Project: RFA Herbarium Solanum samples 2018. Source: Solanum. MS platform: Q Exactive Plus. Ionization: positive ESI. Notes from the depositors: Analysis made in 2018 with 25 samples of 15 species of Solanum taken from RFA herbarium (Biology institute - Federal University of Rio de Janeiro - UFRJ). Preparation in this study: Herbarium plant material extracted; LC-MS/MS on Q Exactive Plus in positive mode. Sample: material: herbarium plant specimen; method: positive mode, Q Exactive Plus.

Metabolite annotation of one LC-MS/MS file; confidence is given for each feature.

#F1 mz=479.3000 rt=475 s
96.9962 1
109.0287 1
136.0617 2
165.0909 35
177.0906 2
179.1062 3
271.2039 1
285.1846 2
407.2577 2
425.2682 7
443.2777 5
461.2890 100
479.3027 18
Composition C27H43O7+; not identified further. (p = 0.97).
Peak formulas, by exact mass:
  165.0909 = C10H13O2+
  425.2682 = C27H37O4+
  443.2777 = C27H39O5+
  461.2890 = C27H41O6+
  479.3027 = precursor

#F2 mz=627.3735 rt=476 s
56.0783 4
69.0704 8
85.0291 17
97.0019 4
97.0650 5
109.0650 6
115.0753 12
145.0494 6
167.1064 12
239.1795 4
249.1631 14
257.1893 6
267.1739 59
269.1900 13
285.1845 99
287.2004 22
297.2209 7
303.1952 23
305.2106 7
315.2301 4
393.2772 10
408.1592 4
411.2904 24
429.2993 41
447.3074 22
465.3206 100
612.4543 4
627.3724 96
Likely formula C33H54O11 ([M+H]+, ion C33H55O11+). Likely class: Steroids and steroid derivatives. (p = 0.91).
Peak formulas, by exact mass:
  69.0704 = C5H9+
  85.0291 = C4H5O2+
  97.0650 = C6H9O+
  109.0650 = C7H9O+
  115.0753 = C6H11O2+
  145.0494 = C6H9O4+
  167.1064 = C10H15O2+
  239.1795 = C18H23+
  249.1631 = C19H21+
  257.1893 = C18H25O+
  267.1739 = C19H23O+
  269.1900 = C19H25O+
  285.1845 = C19H25O2+
  287.2004 = C19H27O2+
  297.2209 = C21H29O+
  303.1952 = C19H27O3+
  305.2106 = C19H29O3+
  429.2993 = C27H41O4+
  465.3206 = C27H45O6+
  627.3724 = precursor

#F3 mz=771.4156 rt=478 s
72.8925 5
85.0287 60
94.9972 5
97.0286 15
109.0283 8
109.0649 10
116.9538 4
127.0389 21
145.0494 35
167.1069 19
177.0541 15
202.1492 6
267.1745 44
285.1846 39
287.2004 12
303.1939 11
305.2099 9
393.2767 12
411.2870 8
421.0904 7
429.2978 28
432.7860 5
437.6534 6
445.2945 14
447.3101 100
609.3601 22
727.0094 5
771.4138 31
Composition C39H63O15+; not identified further. Likely class: Steroids and steroid derivatives. (p = 0.97).
Peak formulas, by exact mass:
  85.0287 = C4H5O2+
  94.9972 = CH3O5+
  97.0286 = C5H5O2+
  109.0283 = C6H5O2+
  109.0649 = C7H9O+
  127.0389 = C6H7O3+
  145.0494 = C6H9O4+
  167.1069 = C10H15O2+
  177.0541 = C10H9O3+
  267.1745 = C19H23O+
  285.1846 = C19H25O2+
  287.2004 = C19H27O2+
  305.2099 = C19H29O3+
  421.0904 = C23H17O8+
  445.2945 = C27H41O5+
  447.3101 = C27H43O5+
  771.4138 = precursor

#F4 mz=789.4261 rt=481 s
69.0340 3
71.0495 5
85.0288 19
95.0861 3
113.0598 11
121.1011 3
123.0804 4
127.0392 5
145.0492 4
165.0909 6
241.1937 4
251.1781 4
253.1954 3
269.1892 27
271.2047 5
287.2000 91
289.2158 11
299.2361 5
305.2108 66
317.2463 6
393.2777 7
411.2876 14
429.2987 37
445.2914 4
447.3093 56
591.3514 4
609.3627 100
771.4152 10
Likely formula C39H64O16 ([M+H]+, ion C39H65O16+). (p = 0.97).
Peak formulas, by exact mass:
  71.0495 = C4H7O+
  85.0288 = C4H5O2+
  113.0598 = C6H9O2+
  123.0804 = C8H11O+
  127.0392 = C6H7O3+
  145.0492 = C6H9O4+
  165.0909 = C10H13O2+
  269.1892 = C19H25O+
  271.2047 = C19H27O+
  287.2000 = C19H27O2+
  289.2158 = C19H29O2+
  299.2361 = C21H31O+
  305.2108 = C19H29O3+
  317.2463 = C21H33O2+
  393.2777 = C27H37O2+
  429.2987 = C27H41O4+
  447.3093 = C27H43O5+
  591.3514 = C33H51O9+
  609.3627 = C33H53O10+
  771.4152 = C39H63O15+

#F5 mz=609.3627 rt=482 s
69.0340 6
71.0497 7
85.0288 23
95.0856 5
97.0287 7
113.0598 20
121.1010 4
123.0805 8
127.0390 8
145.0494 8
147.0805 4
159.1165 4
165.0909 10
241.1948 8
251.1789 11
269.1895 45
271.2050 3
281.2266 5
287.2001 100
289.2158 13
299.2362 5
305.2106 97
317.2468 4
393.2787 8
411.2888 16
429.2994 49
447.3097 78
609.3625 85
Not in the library, but it fragments like (1beta,3beta,9xi,11alpha,14xi)-1,3,11-Trihydroxyfurosta-5,20(22),25-trien-27-yl beta-D-glucopyranoside (C=C(CCC1=C(C)C2C(CC3C4CC=C5CC(O)CC(O)C5(C)C4C(O)CC32C)O1)COC1OC(CO)C(O)C(O)C1O) offset by +2.0157 = +H2. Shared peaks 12, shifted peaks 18. Likely C33H52O10, observed as [M+H]+. The link is tentative. Possibly an in-source product of F4.
Peak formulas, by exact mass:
  69.0340 = C4H5O+
  71.0497 = C4H7O+
  85.0288 = C4H5O2+
  95.0856 = C7H11+
  97.0287 = C5H5O2+
  113.0598 = C6H9O2+
  121.1010 = C9H13+
  123.0805 = C8H11O+
  127.0390 = C6H7O3+
  145.0494 = C6H9O4+
  147.0805 = C10H11O+
  159.1165 = C12H15+
  165.0909 = C10H13O2+
  241.1948 = C18H25+
  251.1789 = C19H23+
  269.1895 = C19H25O+
  271.2050 = C19H27O+
  281.2266 = C21H29+
  287.2001 = C19H27O2+
  299.2362 = C21H31O+
  305.2106 = C19H29O3+
  411.2888 = C27H39O3+
  429.2994 = C27H41O4+
  447.3097 = C27H43O5+
  609.3625 = precursor

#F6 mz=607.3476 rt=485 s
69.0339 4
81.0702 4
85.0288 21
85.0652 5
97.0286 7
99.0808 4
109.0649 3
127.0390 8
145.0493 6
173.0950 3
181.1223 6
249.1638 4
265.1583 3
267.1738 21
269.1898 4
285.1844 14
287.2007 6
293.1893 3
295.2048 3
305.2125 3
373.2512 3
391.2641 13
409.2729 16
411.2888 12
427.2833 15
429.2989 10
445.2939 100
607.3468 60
Composition C33H51O10+; not identified further. (p = 1.00).
Peak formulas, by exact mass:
  85.0288 = C4H5O2+
  85.0652 = C5H9O+
  97.0286 = C5H5O2+
  127.0390 = C6H7O3+
  145.0493 = C6H9O4+
  181.1223 = C11H17O2+
  249.1638 = C19H21+
  267.1738 = C19H23O+
  285.1844 = C19H25O2+
  287.2007 = C19H27O2+
  409.2729 = C27H37O3+
  411.2888 = C27H39O3+
  427.2833 = C27H39O4+
  429.2989 = C27H41O4+
  445.2939 = C27H41O5+
  607.3468 = precursor

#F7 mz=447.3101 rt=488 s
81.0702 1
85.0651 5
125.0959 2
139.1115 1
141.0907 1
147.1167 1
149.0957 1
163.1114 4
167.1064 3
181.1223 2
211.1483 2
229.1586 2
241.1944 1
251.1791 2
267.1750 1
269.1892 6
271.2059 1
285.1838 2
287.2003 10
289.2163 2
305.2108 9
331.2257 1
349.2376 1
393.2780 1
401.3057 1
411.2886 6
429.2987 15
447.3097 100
Composition C27H43O5+; not identified further. Likely class: Steroids and steroid derivatives. (p = 1.00).
Peak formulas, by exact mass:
  81.0702 = C6H9+
  85.0651 = C5H9O+
  125.0959 = C8H13O+
  139.1115 = C9H15O+
  141.0907 = C8H13O2+
  147.1167 = C11H15+
  149.0957 = C10H13O+
  163.1114 = C11H15O+
  167.1064 = C10H15O2+
  181.1223 = C11H17O2+
  211.1483 = C16H19+
  229.1586 = C16H21O+
  241.1944 = C18H25+
  269.1892 = C19H25O+
  271.2059 = C19H27O+
  285.1838 = C19H25O2+
  287.2003 = C19H27O2+
  289.2163 = C19H29O2+
  305.2108 = C19H29O3+
  331.2257 = C21H31O3+
  349.2376 = C21H33O4+
  393.2780 = C27H37O2+
  401.3057 = C26H41O3+
  411.2886 = C27H39O3+
  429.2987 = C27H41O4+
  447.3097 = precursor

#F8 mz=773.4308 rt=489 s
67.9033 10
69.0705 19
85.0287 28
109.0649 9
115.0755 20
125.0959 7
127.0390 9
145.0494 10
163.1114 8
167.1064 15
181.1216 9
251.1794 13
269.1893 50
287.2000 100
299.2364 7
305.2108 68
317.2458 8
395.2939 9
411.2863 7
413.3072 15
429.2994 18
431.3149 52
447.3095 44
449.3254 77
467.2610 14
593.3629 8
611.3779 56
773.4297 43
Likely formula C39H64O15 ([M+H]+, ion C39H65O15+). (p = 0.94).
Peak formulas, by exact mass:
  69.0705 = C5H9+
  85.0287 = C4H5O2+
  109.0649 = C7H9O+
  115.0755 = C6H11O2+
  125.0959 = C8H13O+
  127.0390 = C6H7O3+
  145.0494 = C6H9O4+
  163.1114 = C11H15O+
  167.1064 = C10H15O2+
  181.1216 = C11H17O2+
  251.1794 = C19H23+
  269.1893 = C19H25O+
  287.2000 = C19H27O2+
  299.2364 = C21H31O+
  305.2108 = C19H29O3+
  395.2939 = C27H39O2+
  429.2994 = C27H41O4+
  431.3149 = C27H43O4+
  447.3095 = C27H43O5+
  449.3254 = C27H45O5+
  611.3779 = C33H55O10+
  773.4297 = precursor
Ranked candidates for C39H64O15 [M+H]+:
  0.18 CC(CCC1(O)OC2CC3C4CC(=O)C5CC(OC6OC(CO)C(O)C(O)C6O)CCC5(C)C4CCC3(C)C2C1C)COC1OC(CO)C(O)C(O)C1O
  0.82 none of these

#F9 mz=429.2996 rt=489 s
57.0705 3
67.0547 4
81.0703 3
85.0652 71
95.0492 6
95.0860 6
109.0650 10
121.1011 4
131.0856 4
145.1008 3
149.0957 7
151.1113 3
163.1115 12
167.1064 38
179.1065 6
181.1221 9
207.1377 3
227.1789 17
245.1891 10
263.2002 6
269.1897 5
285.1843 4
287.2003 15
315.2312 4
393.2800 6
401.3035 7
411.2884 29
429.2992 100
Composition C27H41O4+; not identified further. (p = 1.00) May be an in-source fragment of F8.
Peak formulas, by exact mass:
  67.0547 = C5H7+
  85.0652 = C5H9O+
  95.0492 = C6H7O+
  95.0860 = C7H11+
  109.0650 = C7H9O+
  121.1011 = C9H13+
  131.0856 = C10H11+
  149.0957 = C10H13O+
  163.1115 = C11H15O+
  167.1064 = C10H15O2+
  179.1065 = C11H15O2+
  181.1221 = C11H17O2+
  227.1789 = C17H23+
  245.1891 = C17H25O+
  263.2002 = C17H27O2+
  269.1897 = C19H25O+
  285.1843 = C19H25O2+
  287.2003 = C19H27O2+
  315.2312 = C21H31O2+
  401.3035 = C26H41O3+
  411.2884 = C27H39O3+
  429.2992 = precursor

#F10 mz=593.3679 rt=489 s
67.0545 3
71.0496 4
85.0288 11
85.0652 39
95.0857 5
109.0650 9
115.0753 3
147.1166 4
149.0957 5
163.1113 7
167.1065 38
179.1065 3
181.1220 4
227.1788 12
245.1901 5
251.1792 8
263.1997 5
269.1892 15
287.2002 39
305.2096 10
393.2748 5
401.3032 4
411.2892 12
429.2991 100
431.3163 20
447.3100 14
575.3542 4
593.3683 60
Composition C33H53O9+; not identified further. (p = 0.99).
Peak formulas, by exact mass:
  71.0496 = C4H7O+
  85.0288 = C4H5O2+
  85.0652 = C5H9O+
  95.0857 = C7H11+
  109.0650 = C7H9O+
  149.0957 = C10H13O+
  163.1113 = C11H15O+
  167.1065 = C10H15O2+
  181.1220 = C11H17O2+
  227.1788 = C17H23+
  245.1901 = C17H25O+
  251.1792 = C19H23+
  263.1997 = C17H27O2+
  269.1892 = C19H25O+
  287.2002 = C19H27O2+
  411.2892 = C27H39O3+
  429.2991 = C27H41O4+
  431.3163 = C27H43O4+
  447.3100 = C27H43O5+
  593.3683 = precursor

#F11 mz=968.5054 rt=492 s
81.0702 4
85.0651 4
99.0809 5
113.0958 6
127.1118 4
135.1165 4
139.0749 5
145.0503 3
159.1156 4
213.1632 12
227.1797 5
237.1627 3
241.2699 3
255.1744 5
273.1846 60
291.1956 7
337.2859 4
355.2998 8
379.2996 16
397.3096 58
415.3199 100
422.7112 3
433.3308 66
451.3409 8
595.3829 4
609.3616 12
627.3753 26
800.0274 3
Likely formula C45H74O21 ([M+NH4]+, ion C45H78NO21+). (p = 0.96).
Peak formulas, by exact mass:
  85.0651 = C5H9O+
  99.0809 = C6H11O+
  113.0958 = C7H13O+
  127.1118 = C8H15O+
  139.0749 = C8H11O2+
  213.1632 = C16H21+
  227.1797 = C17H23+
  255.1744 = C18H23O+
  273.1846 = C18H25O2+
  291.1956 = C18H27O3+
  355.2998 = C25H39O+
  379.2996 = C27H39O+
  397.3096 = C27H41O2+
  415.3199 = C27H43O3+
  433.3308 = C27H45O4+
  451.3409 = C27H47O5+
  595.3829 = C33H55O9+
  609.3616 = C33H53O10+
  627.3753 = C33H55O11+

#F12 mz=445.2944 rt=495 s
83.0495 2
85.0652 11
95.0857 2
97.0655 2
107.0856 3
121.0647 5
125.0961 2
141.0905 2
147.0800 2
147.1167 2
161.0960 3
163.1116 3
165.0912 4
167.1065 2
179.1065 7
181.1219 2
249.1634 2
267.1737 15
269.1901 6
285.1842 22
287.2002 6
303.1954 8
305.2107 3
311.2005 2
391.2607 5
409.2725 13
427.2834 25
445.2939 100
Composition C27H41O5+; not identified further. (p = 1.00).
Peak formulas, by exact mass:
  83.0495 = C5H7O+
  85.0652 = C5H9O+
  95.0857 = C7H11+
  97.0655 = C6H9O+
  107.0856 = C8H11+
  121.0647 = C8H9O+
  125.0961 = C8H13O+
  141.0905 = C8H13O2+
  147.0800 = C10H11O+
  147.1167 = C11H15+
  161.0960 = C11H13O+
  163.1116 = C11H15O+
  165.0912 = C10H13O2+
  167.1065 = C10H15O2+
  179.1065 = C11H15O2+
  181.1219 = C11H17O2+
  267.1737 = C19H23O+
  269.1901 = C19H25O+
  285.1842 = C19H25O2+
  287.2002 = C19H27O2+
  303.1954 = C19H27O3+
  305.2107 = C19H29O3+
  311.2005 = C21H27O2+
  409.2725 = C27H37O3+
  427.2834 = C27H39O4+
  445.2939 = precursor

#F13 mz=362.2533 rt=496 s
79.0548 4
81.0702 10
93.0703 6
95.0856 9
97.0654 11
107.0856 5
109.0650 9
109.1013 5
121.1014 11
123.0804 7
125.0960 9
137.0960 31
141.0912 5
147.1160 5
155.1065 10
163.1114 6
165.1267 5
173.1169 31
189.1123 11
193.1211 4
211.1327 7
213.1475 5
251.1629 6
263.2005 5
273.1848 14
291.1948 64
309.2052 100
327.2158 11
Likely formula C18H32O6 ([M+NH4]+, ion C18H36NO6+). (p = 0.98).
Peak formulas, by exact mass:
  79.0548 = C6H7+
  81.0702 = C6H9+
  93.0703 = C7H9+
  95.0856 = C7H11+
  97.0654 = C6H9O+
  107.0856 = C8H11+
  109.0650 = C7H9O+
  109.1013 = C8H13+
  121.1014 = C9H13+
  123.0804 = C8H11O+
  125.0960 = C8H13O+
  137.0960 = C9H13O+
  141.0912 = C8H13O2+
  147.1160 = C11H15+
  155.1065 = C9H15O2+
  163.1114 = C11H15O+
  165.1267 = C11H17O+
  173.1169 = C9H17O3+
  189.1123 = C9H17O4+
  213.1475 = C12H21O3+
  263.2005 = C17H27O2+
  273.1848 = C18H25O2+
  291.1948 = C18H27O3+
  309.2052 = C18H29O4+
  327.2158 = C18H31O5+

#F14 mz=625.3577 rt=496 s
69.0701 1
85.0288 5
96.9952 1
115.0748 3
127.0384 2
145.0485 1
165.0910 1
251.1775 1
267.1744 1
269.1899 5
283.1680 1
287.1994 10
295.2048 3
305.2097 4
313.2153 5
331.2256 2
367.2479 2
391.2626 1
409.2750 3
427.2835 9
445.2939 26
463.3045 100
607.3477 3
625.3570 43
Composition C33H53O11+; not identified further. Likely class: Steroids and steroid derivatives. (p = 1.00).
Peak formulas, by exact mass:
  85.0288 = C4H5O2+
  269.1899 = C19H25O+
  287.1994 = C19H27O2+
  313.2153 = C21H29O2+
  427.2835 = C27H39O4+
  445.2939 = C27H41O5+
  463.3045 = C27H43O6+
  625.3570 = precursor

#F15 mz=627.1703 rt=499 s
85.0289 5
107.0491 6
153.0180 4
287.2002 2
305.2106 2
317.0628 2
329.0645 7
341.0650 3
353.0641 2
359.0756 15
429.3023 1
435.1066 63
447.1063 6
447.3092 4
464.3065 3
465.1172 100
Likely formula C31H30O14 ([M+H]+, ion C31H31O14+). (p = 0.83).
Peak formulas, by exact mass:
  85.0289 = C4H5O2+
  107.0491 = C7H7O+
  329.0645 = C17H13O7+
  359.0756 = C18H15O8+
  435.1066 = C24H19O8+
  447.1063 = C25H19O8+
  465.1172 = C25H21O9+

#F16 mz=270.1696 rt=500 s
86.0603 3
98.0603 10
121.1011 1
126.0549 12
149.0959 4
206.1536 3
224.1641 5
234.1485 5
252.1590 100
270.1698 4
Likely formula C14H23NO4 ([M+H]+, ion C14H24NO4+). (p = 0.97).
Peak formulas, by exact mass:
  98.0603 = C5H8NO+
  126.0549 = C6H8NO2+
  149.0959 = C10H13O+
  224.1641 = C13H22NO2+
  234.1485 = C14H20NO2+
  252.1590 = C14H22NO3+
  270.1698 = precursor
Ranked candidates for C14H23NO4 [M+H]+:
  0.14 O=C(O)CCCCCCCC(=O)CN1CCCC1=O (in silico)
  0.86 none of these

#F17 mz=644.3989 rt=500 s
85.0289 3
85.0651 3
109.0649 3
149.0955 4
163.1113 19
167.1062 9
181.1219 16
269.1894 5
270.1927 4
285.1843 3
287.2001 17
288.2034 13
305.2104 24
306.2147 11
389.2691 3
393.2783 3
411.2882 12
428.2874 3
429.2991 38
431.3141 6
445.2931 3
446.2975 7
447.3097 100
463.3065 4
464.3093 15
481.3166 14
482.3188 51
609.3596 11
Likely formula C33H54O11 ([M+NH4]+, ion C33H58NO11+). (p = 0.97).
Peak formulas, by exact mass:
  163.1113 = C11H15O+
  167.1062 = C10H15O2+
  181.1219 = C11H17O2+
  269.1894 = C19H25O+
  287.2001 = C19H27O2+
  305.2104 = C19H29O3+
  431.3141 = C27H43O4+
  447.3097 = C27H43O5+
  463.3065 = C27H43O6+
  481.3166 = C27H45O7+

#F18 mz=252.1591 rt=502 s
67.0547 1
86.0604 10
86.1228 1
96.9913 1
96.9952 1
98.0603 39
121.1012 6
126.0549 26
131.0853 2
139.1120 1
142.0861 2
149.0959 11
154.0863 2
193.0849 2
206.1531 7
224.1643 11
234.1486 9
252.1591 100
Composition C14H22NO3+; not identified further. (p = 1.00).
Peak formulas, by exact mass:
  86.0604 = C4H8NO+
  98.0603 = C5H8NO+
  121.1012 = C9H13+
  126.0549 = C6H8NO2+
  131.0853 = C10H11+
  142.0861 = C7H12NO2+
  149.0959 = C10H13O+
  154.0863 = C8H12NO2+
  193.0849 = C11H13O3+
  206.1531 = C13H20NO+
  224.1643 = C13H22NO2+
  234.1486 = C14H20NO2+
  252.1591 = precursor

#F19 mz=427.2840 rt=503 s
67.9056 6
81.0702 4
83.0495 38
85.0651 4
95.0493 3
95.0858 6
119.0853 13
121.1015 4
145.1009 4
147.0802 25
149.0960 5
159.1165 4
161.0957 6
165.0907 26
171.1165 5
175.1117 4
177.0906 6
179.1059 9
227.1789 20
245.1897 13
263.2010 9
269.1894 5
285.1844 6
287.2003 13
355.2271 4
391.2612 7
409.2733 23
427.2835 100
Composition C27H39O4+; not identified further. (p = 0.98).
Peak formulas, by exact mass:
  81.0702 = C6H9+
  83.0495 = C5H7O+
  85.0651 = C5H9O+
  95.0493 = C6H7O+
  95.0858 = C7H11+
  119.0853 = C9H11+
  121.1015 = C9H13+
  145.1009 = C11H13+
  147.0802 = C10H11O+
  149.0960 = C10H13O+
  159.1165 = C12H15+
  161.0957 = C11H13O+
  165.0907 = C10H13O2+
  171.1165 = C13H15+
  175.1117 = C12H15O+
  177.0906 = C11H13O2+
  179.1059 = C11H15O2+
  227.1789 = C17H23+
  245.1897 = C17H25O+
  263.2010 = C17H27O2+
  269.1894 = C19H25O+
  285.1844 = C19H25O2+
  287.2003 = C19H27O2+
  355.2271 = C23H31O3+
  409.2733 = C27H37O3+
  427.2835 = precursor

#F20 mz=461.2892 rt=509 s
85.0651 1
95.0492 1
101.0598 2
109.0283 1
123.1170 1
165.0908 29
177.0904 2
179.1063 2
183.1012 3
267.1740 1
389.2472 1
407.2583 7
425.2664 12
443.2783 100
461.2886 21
Composition C27H41O6+; not identified further. (p = 1.00).
Peak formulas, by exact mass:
  165.0908 = C10H13O2+
  407.2583 = C27H35O3+
  443.2783 = C27H39O5+
  461.2886 = precursor
